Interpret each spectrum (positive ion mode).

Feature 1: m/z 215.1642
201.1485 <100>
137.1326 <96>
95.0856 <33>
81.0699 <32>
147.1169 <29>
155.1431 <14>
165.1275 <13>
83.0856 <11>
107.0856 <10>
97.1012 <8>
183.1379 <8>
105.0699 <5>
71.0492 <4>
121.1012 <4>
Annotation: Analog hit: 3-hydroxy-8-undecenoic acid | CCC=CCCCCC(O)CC(=O)O | [M+H]+ | delta +14.0157 | +CH2. Likely C12H22O3, observed as [M+H]+. The link is tentative. RT = 1120 s.
Peaks: 71.0492 C4H7O+; 81.0699 C6H9+; 83.0856 C6H11+; 95.0856 C7H11+; 97.1012 C7H13+; 105.0699 C8H9+; 107.0856 C8H11+; 121.1012 C9H13+; 137.1326 C10H17+; 147.1169 C11H15+; 155.1431 C10H19O+; 165.1275 C11H17O+; 183.1379 C11H19O2+; 201.1485 C11H21O3+

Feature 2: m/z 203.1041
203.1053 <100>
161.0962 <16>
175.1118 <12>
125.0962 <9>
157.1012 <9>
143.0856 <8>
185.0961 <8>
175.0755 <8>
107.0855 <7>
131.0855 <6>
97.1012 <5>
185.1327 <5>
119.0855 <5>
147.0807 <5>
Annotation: The ion is C11H16NaO2+. This ion alone may not settle the call. RT = 987 s.
Peaks: 97.1012 C7H13+; 107.0855 C8H11+; 119.0855 C9H11+; 125.0962 C8H13O+; 131.0855 C10H11+; 143.0856 C11H11+; 147.0807 C10H11O+; 161.0962 C11H13O+; 203.1053 C11H16NaO2+ (precursor)

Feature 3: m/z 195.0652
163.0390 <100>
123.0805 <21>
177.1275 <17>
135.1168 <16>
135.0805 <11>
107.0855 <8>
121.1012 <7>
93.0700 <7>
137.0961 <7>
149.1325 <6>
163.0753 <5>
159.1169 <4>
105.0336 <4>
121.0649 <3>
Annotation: Ion C10H11O4+, likely [M+H]+ of C10H10O4; structure open. RT = 918 s.
Structure candidates for C10H10O4 [M+H]+, most likely first: Dimethyl phthalate, COC(=O)c1ccccc1C(=O)OC, p=23%; other, p=77%
Peaks: 93.0700 C7H9+; 107.0855 C8H11+; 123.0805 C8H11O+; 163.0390 C9H7O3+

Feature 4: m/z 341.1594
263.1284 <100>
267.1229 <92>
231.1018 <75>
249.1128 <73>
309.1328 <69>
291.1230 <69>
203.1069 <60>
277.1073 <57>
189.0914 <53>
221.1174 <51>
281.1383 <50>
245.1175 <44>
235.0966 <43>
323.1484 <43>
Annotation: Ion C17H25O7+, likely [M+H]+ of C17H24O7; structure open. RT = 957 s.
Peaks: 189.0914 C12H13O2+; 203.1069 C13H15O2+; 221.1174 C13H17O3+; 231.1018 C14H15O3+; 235.0966 C13H15O4+; 245.1175 C15H17O3+; 249.1128 C14H17O4+; 263.1284 C15H19O4+; 267.1229 C14H19O5+; 277.1073 C15H17O5+; 281.1383 C15H21O5+; 291.1230 C16H19O5+; 309.1328 C16H21O6+; 323.1484 C17H23O6+

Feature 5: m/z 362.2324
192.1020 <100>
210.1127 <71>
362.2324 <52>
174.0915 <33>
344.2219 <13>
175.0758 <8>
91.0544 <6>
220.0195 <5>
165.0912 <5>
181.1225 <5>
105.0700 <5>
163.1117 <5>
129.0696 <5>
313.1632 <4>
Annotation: The ion is C21H32NO4+. RT = 1093 s.
Peaks: 91.0544 C7H7+; 105.0700 C8H9+; 129.0696 C10H9+; 163.1117 C11H15O+; 165.0912 C10H13O2+; 174.0915 C11H12NO+; 175.0758 C11H11O2+; 181.1225 C11H17O2+; 192.1020 C11H14NO2+; 210.1127 C11H16NO3+; 344.2219 C21H30NO3+; 362.2324 C21H32NO4+ (precursor)

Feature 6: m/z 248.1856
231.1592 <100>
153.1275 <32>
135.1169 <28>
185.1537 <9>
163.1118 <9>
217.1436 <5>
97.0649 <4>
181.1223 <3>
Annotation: Ion C12H26NO4+, likely [M+NH4]+ of C12H22O4; structure open. RT = 1062 s.
Structure candidates for C12H22O4 [M+NH4]+, most likely first: Dodecanedioic acid, O=C(O)CCCCCCCCCCC(=O)O, p=30%; 11-methoxy-11-oxoundecanoic acid, COC(=O)CCCCCCCCCC(=O)O, p=28%; other, p=42%
Peaks: 135.1169 C10H15+; 153.1275 C10H17O+; 163.1118 C11H15O+; 185.1537 C11H21O2+; 217.1436 C11H21O4+; 231.1592 C12H23O4+

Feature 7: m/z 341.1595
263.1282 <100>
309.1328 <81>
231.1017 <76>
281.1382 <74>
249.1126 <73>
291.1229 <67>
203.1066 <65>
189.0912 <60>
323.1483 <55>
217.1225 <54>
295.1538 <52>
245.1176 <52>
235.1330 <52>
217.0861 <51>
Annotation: Ion C17H25O7+, likely [M+H]+ of C17H24O7; structure open. RT = 914 s.
Peaks: 189.0912 C12H13O2+; 203.1066 C13H15O2+; 217.1225 C14H17O2+; 231.1017 C14H15O3+; 235.1330 C14H19O3+; 245.1176 C15H17O3+; 249.1126 C14H17O4+; 263.1282 C15H19O4+; 281.1382 C15H21O5+; 291.1229 C16H19O5+; 295.1538 C16H23O5+; 309.1328 C16H21O6+; 323.1483 C17H23O6+

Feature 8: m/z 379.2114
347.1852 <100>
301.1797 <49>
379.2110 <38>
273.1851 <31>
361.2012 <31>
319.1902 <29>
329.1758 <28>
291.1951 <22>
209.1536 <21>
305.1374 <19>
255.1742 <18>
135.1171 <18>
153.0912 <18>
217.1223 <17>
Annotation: The ion is C21H31O6+. RT = 1097 s.
Peaks: 135.1171 C10H15+; 153.0912 C9H13O2+; 209.1536 C13H21O2+; 217.1223 C14H17O2+; 255.1742 C18H23O+; 273.1851 C18H25O2+; 291.1951 C18H27O3+; 301.1797 C19H25O3+; 319.1902 C19H27O4+; 329.1758 C20H25O4+; 347.1852 C20H27O5+; 361.2012 C21H29O5+; 379.2110 C21H31O6+ (precursor)

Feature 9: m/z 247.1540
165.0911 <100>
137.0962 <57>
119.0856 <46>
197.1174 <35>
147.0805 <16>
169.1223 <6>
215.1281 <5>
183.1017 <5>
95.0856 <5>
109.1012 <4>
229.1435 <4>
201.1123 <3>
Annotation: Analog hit: Hydroxysebacic acid | O=C(O)CCCCCCC(O)CC(=O)O | [M+H]+ | delta +28.0313 | +C2H4. That gives C12H22O5 ([M+H]+). Treat the relationship as a lead only. RT = 926 s.
Peaks: 95.0856 C7H11+; 109.1012 C8H13+; 119.0856 C9H11+; 137.0962 C9H13O+; 147.0805 C10H11O+; 165.0911 C10H13O2+; 183.1017 C10H15O3+; 201.1123 C10H17O4+; 229.1435 C12H21O4+

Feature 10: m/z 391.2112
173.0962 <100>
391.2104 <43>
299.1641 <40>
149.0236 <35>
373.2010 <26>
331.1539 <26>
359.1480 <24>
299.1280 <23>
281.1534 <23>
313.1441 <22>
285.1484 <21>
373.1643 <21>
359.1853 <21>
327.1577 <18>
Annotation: The ion is C22H31O6+. Class: Prenol lipids. RT = 1055 s.
Peaks: 149.0236 C8H5O3+; 173.0962 C12H13O+; 281.1534 C19H21O2+; 285.1484 C18H21O3+; 299.1641 C19H23O3+; 313.1441 C19H21O4+; 331.1539 C19H23O5+; 359.1853 C21H27O5+; 373.2010 C22H29O5+; 391.2104 C22H31O6+ (precursor)

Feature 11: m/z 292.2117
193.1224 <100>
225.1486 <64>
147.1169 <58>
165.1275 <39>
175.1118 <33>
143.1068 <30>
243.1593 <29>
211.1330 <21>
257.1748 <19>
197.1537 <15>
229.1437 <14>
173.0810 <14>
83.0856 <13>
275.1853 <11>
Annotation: Ion C14H30NO5+, likely [M+NH4]+ of C14H26O5; structure open. RT = 1068 s.
Peaks: 83.0856 C6H11+; 143.1068 C8H15O2+; 147.1169 C11H15+; 165.1275 C11H17O+; 175.1118 C12H15O+; 193.1224 C12H17O2+; 197.1537 C12H21O2+; 211.1330 C12H19O3+; 225.1486 C13H21O3+; 229.1437 C12H21O4+; 243.1593 C13H23O4+; 257.1748 C14H25O4+; 275.1853 C14H27O5+

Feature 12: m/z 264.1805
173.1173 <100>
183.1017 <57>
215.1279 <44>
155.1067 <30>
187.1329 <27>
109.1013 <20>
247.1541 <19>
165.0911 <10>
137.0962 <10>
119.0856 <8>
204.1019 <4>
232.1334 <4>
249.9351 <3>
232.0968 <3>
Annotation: Ion C12H26NO5+, likely [M+NH4]+ of C12H22O5; structure open. RT = 972 s.
Structure candidates for C12H22O5 [M+NH4]+, most likely first: dimethyl 2-hydroxydecanedioate, COC(=O)CCCCCCCC(O)C(=O)OC, p=45%; dimethyl 2-methoxynonanedioate, COC(=O)CCCCCCC(OC)C(=O)OC, p=4%; other, p=51%
Peaks: 109.1013 C8H13+; 119.0856 C9H11+; 137.0962 C9H13O+; 155.1067 C9H15O2+; 165.0911 C10H13O2+; 173.1173 C9H17O3+; 183.1017 C10H15O3+; 187.1329 C10H19O3+; 215.1279 C11H19O4+; 247.1541 C12H23O5+

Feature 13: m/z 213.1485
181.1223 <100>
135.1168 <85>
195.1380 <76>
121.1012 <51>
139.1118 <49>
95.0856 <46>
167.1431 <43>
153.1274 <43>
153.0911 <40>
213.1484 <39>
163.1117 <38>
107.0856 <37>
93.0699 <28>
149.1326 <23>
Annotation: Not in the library, but it fragments like Methyl jasmonate (CCC=CCC1C(=O)CCC1CC(=O)OC) offset by -12.0000 = -C. That gives C12H20O3 ([M+H]+). The formula is firmer than the structure. RT = 1044 s.
Peaks: 93.0699 C7H9+; 95.0856 C7H11+; 107.0856 C8H11+; 121.1012 C9H13+; 135.1168 C10H15+; 139.1118 C9H15O+; 149.1326 C11H17+; 153.0911 C9H13O2+; 153.1274 C10H17O+; 163.1117 C11H15O+; 181.1223 C11H17O2+; 195.1380 C12H19O2+; 213.1484 C12H21O3+ (precursor)

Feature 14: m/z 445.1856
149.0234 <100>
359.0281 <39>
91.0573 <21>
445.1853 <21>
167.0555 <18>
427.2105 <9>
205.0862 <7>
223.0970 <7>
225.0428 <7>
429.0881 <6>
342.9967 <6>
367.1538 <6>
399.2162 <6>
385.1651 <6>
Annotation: The ion is C24H29O8+. RT = 993 s.
Structure candidates for C12H14O4 [2M+H]+, most likely first: Monobutyl phthalate, CCCCOC(=O)c1ccccc1C(=O)O, p=8%; Diethyl phthalate, CCOC(=O)c1ccccc1C(=O)OCC, p=3%; other, p=89%
Peaks: 149.0234 C8H5O3+; 167.0555 C5H11O6+; 205.0862 C12H13O3+; 223.0970 C12H15O4+; 367.1538 C22H23O5+; 385.1651 C22H25O6+; 445.1853 C24H29O8+ (precursor)

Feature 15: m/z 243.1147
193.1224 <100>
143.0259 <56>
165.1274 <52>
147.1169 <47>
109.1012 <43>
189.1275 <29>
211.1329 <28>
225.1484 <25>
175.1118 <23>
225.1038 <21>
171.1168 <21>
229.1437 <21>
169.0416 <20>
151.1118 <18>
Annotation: The ion is C13H20ClO2+. RT = 1016 s.
Peaks: 109.1012 C8H13+; 143.0259 C7H8ClO+; 147.1169 C11H15+; 151.1118 C10H15O+; 165.1274 C11H17O+; 169.0416 C9H10ClO+; 171.1168 C13H15+; 175.1118 C12H15O+; 189.1275 C13H17O+; 193.1224 C12H17O2+; 225.1038 C13H18ClO+

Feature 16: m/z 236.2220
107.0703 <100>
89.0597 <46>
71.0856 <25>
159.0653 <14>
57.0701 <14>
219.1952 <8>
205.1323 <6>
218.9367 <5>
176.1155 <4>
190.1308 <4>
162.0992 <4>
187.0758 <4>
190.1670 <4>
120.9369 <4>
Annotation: Ion C12H30NO3+, likely [M+NH4]+ of C12H26O3; structure open. RT = 1122 s.
Structure candidates for C12H26O3 [M+NH4]+, most likely first: 2-(2-octoxyethoxy)ethanol, CCCCCCCCOCCOCCO, p=18%; other, p=82%
Peaks: 57.0701 C4H9+; 71.0856 C5H11+; 107.0703 C4H11O3+; 219.1952 C12H27O3+

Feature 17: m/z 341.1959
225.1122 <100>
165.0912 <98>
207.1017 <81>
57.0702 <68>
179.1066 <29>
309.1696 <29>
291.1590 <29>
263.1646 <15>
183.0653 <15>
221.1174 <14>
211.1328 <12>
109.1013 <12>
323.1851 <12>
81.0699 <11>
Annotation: The ion is C18H29O6+. RT = 1103 s.
Peaks: 57.0702 C4H9+; 81.0699 C6H9+; 109.1013 C8H13+; 165.0912 C10H13O2+; 179.1066 C11H15O2+; 183.0653 C9H11O4+; 207.1017 C12H15O3+; 211.1328 C12H19O3+; 221.1174 C13H17O3+; 225.1122 C12H17O4+; 263.1646 C16H23O3+; 291.1590 C17H23O4+; 309.1696 C17H25O5+; 323.1851 C18H27O5+

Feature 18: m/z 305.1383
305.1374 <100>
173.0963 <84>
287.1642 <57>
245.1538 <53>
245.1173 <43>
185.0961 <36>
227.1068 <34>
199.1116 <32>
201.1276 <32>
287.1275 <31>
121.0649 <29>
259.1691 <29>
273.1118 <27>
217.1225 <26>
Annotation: The ion is C17H21O5+. RT = 953 s.
Peaks: 121.0649 C8H9O+; 173.0963 C12H13O+; 185.0961 C13H13O+; 199.1116 C14H15O+; 201.1276 C14H17O+; 217.1225 C14H17O2+; 227.1068 C15H15O2+; 245.1173 C15H17O3+; 273.1118 C16H17O4+; 287.1275 C17H19O4+; 305.1374 C17H21O5+ (precursor)

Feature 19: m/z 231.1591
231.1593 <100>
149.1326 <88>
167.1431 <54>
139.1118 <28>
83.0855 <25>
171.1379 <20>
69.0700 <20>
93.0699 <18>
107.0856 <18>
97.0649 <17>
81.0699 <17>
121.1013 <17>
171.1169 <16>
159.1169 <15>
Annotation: Tentative: Dodecanedioic acid (C12H22O4, [M+H]+), O=C(O)CCCCCCCCCCC(=O)O, or a close isomer. Branching and double-bond position are not determined by this spectrum. RT = 1125 s.
Peaks: 69.0700 C5H9+; 81.0699 C6H9+; 83.0855 C6H11+; 93.0699 C7H9+; 97.0649 C6H9O+; 107.0856 C8H11+; 121.1013 C9H13+; 149.1326 C11H17+; 159.1169 C12H15+; 167.1431 C11H19O+; 231.1593 C12H23O4+ (precursor)

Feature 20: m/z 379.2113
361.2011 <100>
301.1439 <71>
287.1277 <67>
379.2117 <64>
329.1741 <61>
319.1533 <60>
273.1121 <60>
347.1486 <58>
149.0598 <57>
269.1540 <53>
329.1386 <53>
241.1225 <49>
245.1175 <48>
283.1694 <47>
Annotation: The ion is C21H31O6+. RT = 1051 s.
Peaks: 149.0598 C9H9O2+; 245.1175 C15H17O3+; 269.1540 C18H21O2+; 283.1694 C19H23O2+; 301.1439 C18H21O4+; 319.1533 C18H23O5+; 329.1741 C20H25O4+; 361.2011 C21H29O5+; 379.2117 C21H31O6+ (precursor)

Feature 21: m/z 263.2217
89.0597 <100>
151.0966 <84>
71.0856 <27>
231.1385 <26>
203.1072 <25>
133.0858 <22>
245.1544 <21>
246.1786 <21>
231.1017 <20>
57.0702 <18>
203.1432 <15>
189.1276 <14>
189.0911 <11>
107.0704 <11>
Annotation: The ion is C14H31O4+. This ion alone may not settle the call. RT = 1127 s.
Peaks: 57.0702 C4H9+; 71.0856 C5H11+; 107.0704 C4H11O3+; 151.0966 C6H15O4+

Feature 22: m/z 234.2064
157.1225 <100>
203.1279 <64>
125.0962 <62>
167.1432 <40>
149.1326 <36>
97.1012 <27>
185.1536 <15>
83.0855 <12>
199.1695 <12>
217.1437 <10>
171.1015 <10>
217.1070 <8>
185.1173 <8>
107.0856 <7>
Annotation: Ion C12H28NO3+, likely [M+NH4]+ of C12H24O3; structure open. RT = 1091 s.
Peaks: 83.0855 C6H11+; 97.1012 C7H13+; 107.0856 C8H11+; 125.0962 C8H13O+; 149.1326 C11H17+; 157.1225 C9H17O2+; 167.1432 C11H19O+; 185.1536 C11H21O2+; 199.1695 C12H23O2+

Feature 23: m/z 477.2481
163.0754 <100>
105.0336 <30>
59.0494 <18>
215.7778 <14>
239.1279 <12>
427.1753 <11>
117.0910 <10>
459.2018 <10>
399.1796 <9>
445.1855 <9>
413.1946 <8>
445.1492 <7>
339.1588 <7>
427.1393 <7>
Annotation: The ion is C26H37O8+. RT = 965 s.
Peaks: 59.0494 C3H7O+; 105.0336 C7H5O+; 117.0910 C6H13O2+; 163.0754 C10H11O2+; 239.1279 C13H19O4+; 399.1796 C23H27O6+

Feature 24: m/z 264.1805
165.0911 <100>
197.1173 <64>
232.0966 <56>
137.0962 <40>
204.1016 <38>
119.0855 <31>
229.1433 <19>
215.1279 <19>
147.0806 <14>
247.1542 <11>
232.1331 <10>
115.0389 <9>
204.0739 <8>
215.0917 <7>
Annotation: Ion C12H26NO5+, likely [M+NH4]+ of C12H22O5; structure open. RT = 928 s.
Peaks: 115.0389 C5H7O3+; 119.0855 C9H11+; 137.0962 C9H13O+; 147.0806 C10H11O+; 165.0911 C10H13O2+; 197.1173 C11H17O3+; 215.1279 C11H19O4+; 229.1433 C12H21O4+; 247.1542 C12H23O5+

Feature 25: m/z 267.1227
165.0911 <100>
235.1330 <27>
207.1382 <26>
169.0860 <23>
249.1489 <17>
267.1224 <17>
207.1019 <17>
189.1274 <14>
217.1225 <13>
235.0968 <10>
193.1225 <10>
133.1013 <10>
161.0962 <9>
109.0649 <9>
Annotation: The ion is C14H19O5+. RT = 984 s.
Peaks: 109.0649 C7H9O+; 133.1013 C10H13+; 161.0962 C11H13O+; 165.0911 C10H13O2+; 169.0860 C9H13O3+; 189.1274 C13H17O+; 193.1225 C12H17O2+; 207.1019 C12H15O3+; 235.0968 C13H15O4+; 267.1224 C14H19O5+ (precursor)

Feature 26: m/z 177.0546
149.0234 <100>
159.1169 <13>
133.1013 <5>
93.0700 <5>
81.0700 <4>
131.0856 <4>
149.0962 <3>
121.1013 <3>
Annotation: The ion is C10H9O3+. RT = 1092 s.
Structure candidates for C10H10O4 [M+H-H2O]+, most likely first: Monoethyl phthalate, CCOC(=O)c1ccccc1C(=O)O, p=19%; other, p=81%
Peaks: 93.0700 C7H9+; 149.0234 C8H5O3+

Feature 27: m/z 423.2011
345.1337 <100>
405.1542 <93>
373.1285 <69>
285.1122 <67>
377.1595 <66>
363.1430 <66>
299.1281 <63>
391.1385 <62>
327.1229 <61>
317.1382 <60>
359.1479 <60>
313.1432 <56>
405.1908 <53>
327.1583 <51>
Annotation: Ion C22H31O8+, likely [M+H]+ of C22H30O8; structure open. RT = 873 s.
Peaks: 313.1432 C19H21O4+; 317.1382 C18H21O5+; 327.1229 C19H19O5+; 327.1583 C20H23O4+; 345.1337 C19H21O6+; 363.1430 C19H23O7+; 377.1595 C20H25O7+; 405.1908 C22H29O7+

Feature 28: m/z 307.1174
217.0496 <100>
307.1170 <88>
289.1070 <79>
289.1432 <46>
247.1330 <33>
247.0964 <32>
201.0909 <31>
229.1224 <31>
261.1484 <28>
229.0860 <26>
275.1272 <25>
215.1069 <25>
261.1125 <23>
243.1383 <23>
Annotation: The ion is C16H19O6+. RT = 896 s.
Peaks: 201.0909 C13H13O2+; 215.1069 C14H15O2+; 217.0496 C12H9O4+; 229.0860 C14H13O3+; 229.1224 C15H17O2+; 247.0964 C14H15O4+; 261.1125 C15H17O4+; 289.1070 C16H17O5+; 307.1170 C16H19O6+ (precursor)

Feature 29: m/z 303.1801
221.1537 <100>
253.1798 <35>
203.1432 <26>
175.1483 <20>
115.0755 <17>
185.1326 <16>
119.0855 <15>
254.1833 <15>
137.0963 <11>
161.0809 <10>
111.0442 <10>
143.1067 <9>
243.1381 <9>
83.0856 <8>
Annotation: The ion is C15H27O6+. RT = 1132 s.
Peaks: 83.0856 C6H11+; 111.0442 C6H7O2+; 115.0755 C6H11O2+; 119.0855 C9H11+; 137.0963 C9H13O+; 143.1067 C8H15O2+; 161.0809 C7H13O4+; 175.1483 C13H19+; 185.1326 C14H17+; 203.1432 C14H19O+; 221.1537 C14H21O2+

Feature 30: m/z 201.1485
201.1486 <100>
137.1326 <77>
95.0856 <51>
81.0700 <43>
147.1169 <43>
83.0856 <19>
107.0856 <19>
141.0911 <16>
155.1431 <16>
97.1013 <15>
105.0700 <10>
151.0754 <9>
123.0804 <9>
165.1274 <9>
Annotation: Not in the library, but it fragments like FA 12:1;O offset by -14.0157 = -CH2. Ion C11H21O3+, neutral C11H20O3. The link is tentative. RT = 941 s.
Peaks: 81.0700 C6H9+; 83.0856 C6H11+; 95.0856 C7H11+; 97.1013 C7H13+; 105.0700 C8H9+; 107.0856 C8H11+; 123.0804 C8H11O+; 137.1326 C10H17+; 147.1169 C11H15+; 155.1431 C10H19O+; 165.1274 C11H17O+; 201.1486 C11H21O3+ (precursor)

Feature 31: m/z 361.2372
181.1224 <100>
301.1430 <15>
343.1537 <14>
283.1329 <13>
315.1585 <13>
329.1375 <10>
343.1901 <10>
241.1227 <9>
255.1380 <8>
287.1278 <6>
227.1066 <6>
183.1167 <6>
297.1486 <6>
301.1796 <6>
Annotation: The ion is C22H33O4+. RT = 989 s.
Peaks: 181.1224 C11H17O2+; 183.1167 C14H15+; 301.1796 C19H25O3+

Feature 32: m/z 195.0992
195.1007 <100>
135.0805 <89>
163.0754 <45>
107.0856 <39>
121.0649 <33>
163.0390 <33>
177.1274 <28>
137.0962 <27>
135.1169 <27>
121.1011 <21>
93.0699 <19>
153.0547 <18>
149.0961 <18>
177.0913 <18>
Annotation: Ion C9H16NaO3+, likely [M+Na]+ of C9H16O3; structure open. This ion alone may not settle the call. RT = 878 s.
Peaks: 93.0699 C7H9+; 107.0856 C8H11+; 121.0649 C8H9O+; 121.1011 C9H13+; 135.0805 C9H11O+; 137.0962 C9H13O+; 195.1007 C9H16NaO3+ (precursor)

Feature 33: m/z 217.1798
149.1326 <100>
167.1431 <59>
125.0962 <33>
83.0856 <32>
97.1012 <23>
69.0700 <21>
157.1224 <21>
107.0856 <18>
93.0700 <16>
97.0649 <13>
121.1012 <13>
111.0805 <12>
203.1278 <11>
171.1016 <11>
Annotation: Level 3: related to the [M+H]+ ion of Dodecanedioic acid, O=C(O)CCCCCCCCCCC(=O)O, with +H2 -O (-13.9793 Da). Ion C12H25O3+, neutral C12H24O3. The link is tentative. RT = 1089 s.
Peaks: 69.0700 C5H9+; 83.0856 C6H11+; 93.0700 C7H9+; 97.0649 C6H9O+; 97.1012 C7H13+; 107.0856 C8H11+; 111.0805 C7H11O+; 121.1012 C9H13+; 149.1326 C11H17+; 167.1431 C11H19O+

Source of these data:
Source given for the study: environmental samples
Study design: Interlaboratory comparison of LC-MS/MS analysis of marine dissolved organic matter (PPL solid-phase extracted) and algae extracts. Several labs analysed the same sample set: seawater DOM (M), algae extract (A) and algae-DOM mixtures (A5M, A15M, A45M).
This injection: method: laboratory 24; material: algae extract 15% in marine DOM; extract: PPL solid-phase extraction
Data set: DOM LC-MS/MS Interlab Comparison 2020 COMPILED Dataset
